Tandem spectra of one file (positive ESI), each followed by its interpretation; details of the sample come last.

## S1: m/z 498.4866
57.034 ... 4, 57.069 ... 100 (C4H9+), 58.072 ... 7, 67.054 ... 13 (C5H7+), 70.065 ... 38, 71.085 ... 31 (C5H11+), 81.067 ... 7, 85.102 ... 8 (C6H13+), 88.076 ... 18, 89.059 ... 4, 102.089 ... 6, 112.109 ... 4, 119.086 ... 3, 255.230 ... 6 (C16H31O2+)
Best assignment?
Ion formula C31H64NO3+; adduct and structure open. Estimated probability 0.93. It comes off at 2.6 min.

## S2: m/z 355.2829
55.053 ... 100 (C4H7+), 56.059 ... 31, 57.034 ... 19 (C3H5O+), 57.070 ... 45 (C4H9+), 59.051 ... 19, 67.054 ... 66 (C5H7+), 68.054 ... 13, 69.069 ... 27 (C5H9+), 79.052 ... 23, 81.070 ... 26 (C6H9+), 87.044 ... 29 (C4H7O2+), 88.074 ... 14, 93.035 ... 16 (C6H5O+), 109.097 ... 13
What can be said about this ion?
Ion formula C21H39O4+; adduct and structure open. Estimated probability 1.00. It comes off at 2.5 min.

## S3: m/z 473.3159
50.013 ... 3, 55.053 ... 3, 57.069 ... 100 (C4H9+), 58.073 ... 6, 77.038 ... 20 (C6H5+), 91.053 ... 8 (C7H7+), 92.055 ... 4, 105.068 ... 4 (C8H9+), 117.070 ... 6 (C9H9+), 147.114 ... 5, 155.025 ... 24, 173.033 ... 10, 249.066 ... 23 (C13H14O3P+), 355.811 ... 4
Annotation?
Ion C29H46O3P+, likely [M+H]+ of C29H45O3P; structure open. Likely class: Benzene and substituted derivatives. Estimated probability 0.97. It comes off at 3.1 min.
Possible structures for C29H45O3P [M+H]+ (probability): CC(C)(C)c1ccc(OP(C)(=O)Oc2ccc(C(C)(C)C)cc2C(C)(C)C)c(C(C)(C)C)c1, p=30%; bis(2,4-ditert-butylphenyl) methyl phosphite, COP(Oc1ccc(C(C)(C)C)cc1C(C)(C)C)Oc1ccc(C(C)(C)C)cc1C(C)(C)C, p=27%; bis[4-tert-butyl-2-(2-methylpropyl)phenyl] methyl phosphite, COP(Oc1ccc(C(C)(C)C)cc1CC(C)C)Oc1ccc(C(C)(C)C)cc1CC(C)C, p=5%; Cc1cc(C(C)(C)C)cc(C(C)(C)C)c1OP(O)Oc1ccc(C(C)(C)C)cc1C(C)(C)C, p=4%; something else, p=34%

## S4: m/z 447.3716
106.065 ... 11 (C7H8N+), 116.048 ... 21 (C8H6N+), 117.057 ... 18, 143.059 ... 19 (C9H7N2+), 193.086 ... 18, 204.078 ... 62 (C15H10N+), 205.086 ... 24, 206.092 ... 17, 207.090 ... 34 (C14H11N2+), 208.098 ... 100, 209.102 ... 29, 220.096 ... 16, 221.104 ... 84 (C15H13N2+), 222.107 ... 24
Identity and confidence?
Ion C31H47N2+, likely [M+H]+ of C31H46N2; structure open. Estimated probability 0.93. It comes off at 3.5 min.

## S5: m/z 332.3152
55.053 ... 13 (C4H7+), 56.049 ... 100 (C3H6N+), 57.053 ... 14, 57.070 ... 35 (C4H9+), 58.064 ... 10 (C3H8N+), 60.045 ... 17 (C2H6NO+), 67.051 ... 5, 70.062 ... 22, 72.043 ... 7 (C3H6NO+), 72.077 ... 7, 74.057 ... 56, 88.076 ... 71 (C4H10NO+), 89.080 ... 13, 105.065 ... 5
Annotation?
Ion formula C19H42NO3+; adduct and structure open. Likely class: Organonitrogen compounds. Estimated probability 0.96. It comes off at 2.3 min.
Possible structures for C19H41NO3 [M+H]+ (probability): CCCCCCCCCCCCCCC[N+]([O-])(CCO)CCO (in silico), p=13%; 2-[3-dodecoxypropyl(2-hydroxyethyl)amino]ethanol, CCCCCCCCCCCCOCCCN(CCO)CCO, p=4%; CCCCCCCCCCCCCCOCN(CCO)CCO (in silico), p=3%; something else, p=80%

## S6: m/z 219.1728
53.034 ... 11, 55.054 ... 18 (C4H7+), 65.037 ... 44 (C5H5+), 77.037 ... 61 (C6H5+), 78.045 ... 24, 79.054 ... 25 (C6H7+), 91.054 ... 100 (C7H7+), 102.042 ... 11, 115.053 ... 14 (C9H7+), 116.060 ... 12, 117.070 ... 12 (C9H9+), 127.054 ... 13, 128.060 ... 19, 129.067 ... 23
Which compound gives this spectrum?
Ion formula C15H23O+; adduct and structure open. Estimated probability 0.99. It comes off at 1.7 min.

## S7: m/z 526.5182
55.053 ... 9 (C4H7+), 57.069 ... 100 (C4H9+), 58.072 ... 8, 67.054 ... 7 (C5H7+), 69.069 ... 6 (C5H9+), 70.064 ... 43, 71.086 ... 30 (C5H11+), 73.027 ... 6 (C3H5O2+), 81.068 ... 9 (C6H9+), 83.083 ... 4, 85.099 ... 3, 88.074 ... 28, 95.082 ... 5, 102.092 ... 3
Which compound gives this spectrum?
Ion formula C33H68NO3+; adduct and structure open. Estimated probability 0.96. It comes off at 2.9 min.

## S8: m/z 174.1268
51.022 ... 100 (C4H3+), 52.024 ... 14, 63.023 ... 20 (C5H3+), 65.037 ... 44 (C5H5+), 77.038 ... 80 (C6H5+), 78.042 ... 14, 89.037 ... 44 (C7H5+), 90.044 ... 32, 91.054 ... 25 (C7H7+), 102.045 ... 37, 103.054 ... 15 (C8H7+), 115.054 ... 55 (C9H7+), 116.057 ... 14, 128.049 ... 29
Best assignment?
Ion formula C12H16N+; adduct and structure open. Estimated probability 1.00. It comes off at 2.4 min.

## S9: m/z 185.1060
51.022 ... 47 (C4H3+), 53.037 ... 65 (C4H5+), 63.022 ... 29 (C5H3+), 64.028 ... 20, 65.038 ... 69 (C5H5+), 66.046 ... 20, 77.036 ... 22, 80.049 ... 100 (C5H6N+), 81.057 ... 20, 92.049 ... 31 (C6H6N+), 113.038 ... 23 (C9H5+), 115.053 ... 16 (C9H7+), 139.050 ... 30, 140.051 ... 18
Which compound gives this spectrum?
Ion C12H13N2+, likely [M+H]+ of C12H12N2; structure open. Estimated probability 0.97. It comes off at 1.8 min.

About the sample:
Organism: Antarctic bacteria
MS platform: Agilent QTOF
Preparation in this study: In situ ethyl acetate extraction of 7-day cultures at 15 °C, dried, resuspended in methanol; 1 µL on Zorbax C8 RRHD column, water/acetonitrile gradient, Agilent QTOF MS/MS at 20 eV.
This injection: treatment: lipopolysaccharide (LPS); medium: ISP4
Data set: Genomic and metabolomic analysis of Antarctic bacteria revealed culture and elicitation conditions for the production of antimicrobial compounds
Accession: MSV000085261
